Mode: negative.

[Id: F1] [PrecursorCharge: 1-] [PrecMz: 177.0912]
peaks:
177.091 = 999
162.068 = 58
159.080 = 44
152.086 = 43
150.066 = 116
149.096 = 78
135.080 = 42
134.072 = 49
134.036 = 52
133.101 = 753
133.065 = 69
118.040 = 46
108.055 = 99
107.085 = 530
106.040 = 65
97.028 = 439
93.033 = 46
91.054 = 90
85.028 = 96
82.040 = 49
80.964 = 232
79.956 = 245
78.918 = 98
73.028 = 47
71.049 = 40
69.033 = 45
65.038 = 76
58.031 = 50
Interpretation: Best ion formula, uncertain: C11H13O2-. tR 95 s. CE 35.
Annotated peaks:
  m/z 177.091 C11H13O2- precursor
  m/z 159.080 C11H11O- (H2O lost)
  m/z 150.066 C9H10O2-•
  m/z 149.096 C10H13O- (CO lost)
  m/z 135.080 C9H11O- (C2H2O lost)
  m/z 133.101 C10H13- (CO2 lost)
  m/z 133.065 C9H9O- (C2H4O lost)
  m/z 107.085 C8H11- (C3H2O2 lost)
  m/z 97.028 C5H5O2- (C6H8 lost)
  m/z 93.033 C6H5O- (C5H8O lost)
  m/z 91.054 C7H7- (C4H6O2 lost)
  m/z 85.028 C4H5O2- (C7H8 lost)
  m/z 73.028 C3H5O2- (C8H8 lost)
  m/z 71.049 C4H7O- (C7H6O lost)
  m/z 69.033 C4H5O- (C7H8O lost)
  m/z 65.038 C5H5- (C6H8O2 lost)

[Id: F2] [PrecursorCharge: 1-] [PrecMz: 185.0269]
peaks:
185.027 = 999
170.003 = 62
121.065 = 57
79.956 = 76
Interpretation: C8H9O3S-; most likely C8H10O3S as [M-H]-. No structure assigned. Likely class: Benzene and substituted derivatives. tR 111 s. CE 35.
Structure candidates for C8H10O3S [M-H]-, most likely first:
  2-ethylbenzenesulfonic acid, CCc1ccccc1S(=O)(=O)O, p=38%
  4-ethylphenylsulfonic acid, CCc1ccc(S(=O)(=O)O)cc1, p=13%
  not listed, p=49%
Annotated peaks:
  m/z 185.027 C8H9O3S- precursor
  m/z 170.003 C7H6O3S-•
  m/z 121.065 C8H9O- (O2S lost)

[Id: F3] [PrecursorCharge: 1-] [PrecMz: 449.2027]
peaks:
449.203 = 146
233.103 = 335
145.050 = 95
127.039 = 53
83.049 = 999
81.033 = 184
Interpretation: C20H33O11-; most likely C20H34O11 as [M-H]-. No structure assigned. Likely class: Carboxylic acids and derivatives. tR 114 s. CE 35.
Structure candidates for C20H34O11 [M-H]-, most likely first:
  O=C(O)CCCCC(=O)OCCOCCOC(=O)CCCCC(=O)OCCOCCO (in silico), p=16%
  O=C(O)CCCCC(=O)OCCOCCOCCOCCOC(=O)CCCCC(=O)O, p=3%
  not listed, p=81%
Annotated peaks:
  m/z 449.203 C20H33O11- precursor
  m/z 145.050 C6H9O4-
  m/z 127.039 C6H7O3-
  m/z 83.049 C5H7O-
  m/z 81.033 C5H5O-

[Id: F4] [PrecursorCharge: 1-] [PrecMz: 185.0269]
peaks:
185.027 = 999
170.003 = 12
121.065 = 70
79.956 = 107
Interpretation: C8H9O3S-; most likely C8H10O3S as [M-H]-. No structure assigned. Likely class: Benzene and substituted derivatives. tR 132 s. CE 35.
Structure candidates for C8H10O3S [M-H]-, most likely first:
  2-ethylbenzenesulfonic acid, CCc1ccccc1S(=O)(=O)O, p=38%
  4-ethylphenylsulfonic acid, CCc1ccc(S(=O)(=O)O)cc1, p=13%
  not listed, p=49%
Annotated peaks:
  m/z 185.027 C8H9O3S- precursor
  m/z 170.003 C7H6O3S-•
  m/z 121.065 C8H9O- (O2S lost)

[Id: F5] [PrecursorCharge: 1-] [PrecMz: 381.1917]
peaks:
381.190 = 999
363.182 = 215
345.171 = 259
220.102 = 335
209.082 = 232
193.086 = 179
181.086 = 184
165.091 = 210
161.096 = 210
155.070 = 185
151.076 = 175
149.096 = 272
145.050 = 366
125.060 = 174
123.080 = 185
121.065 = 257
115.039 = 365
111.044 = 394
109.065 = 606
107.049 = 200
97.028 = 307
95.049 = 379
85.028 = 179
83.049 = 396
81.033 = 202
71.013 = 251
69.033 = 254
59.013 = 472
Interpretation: C20H29O7-; most likely C20H30O7 as [M-H]-. No structure assigned. tR 135 s. CE 35.
Annotated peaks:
  m/z 381.190 C20H29O7- precursor
  m/z 181.086 C10H13O3-
  m/z 165.091 C10H13O2-
  m/z 161.096 C11H13O-
  m/z 155.070 C8H11O3-
  m/z 151.076 C9H11O2-
  m/z 149.096 C10H13O-
  m/z 145.050 C6H9O4-
  m/z 125.060 C7H9O2-
  m/z 123.080 C8H11O-
  m/z 121.065 C8H9O-
  m/z 115.039 C5H7O3-
  m/z 111.044 C6H7O2-
  m/z 109.065 C7H9O-
  m/z 107.049 C7H7O-
  m/z 97.028 C5H5O2-
  m/z 95.049 C6H7O-
  m/z 85.028 C4H5O2-
  m/z 83.049 C5H7O-
  m/z 81.033 C5H5O-
  m/z 71.013 C3H3O2-
  m/z 69.033 C4H5O-
  m/z 59.013 C2H3O2-

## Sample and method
Acquired on: Q Exactive
Sample metadata: material: marine particulate matter on filter; setting: Puget Sound seawater, 8 m depth, summer; dose: 90 nM; treatment: 13C7,15N-labelled homarine; time: 48 hours; latitude and longitude as deposited: 48.15 N, 123.01 W; method: HILIC negative mode DDA
Title: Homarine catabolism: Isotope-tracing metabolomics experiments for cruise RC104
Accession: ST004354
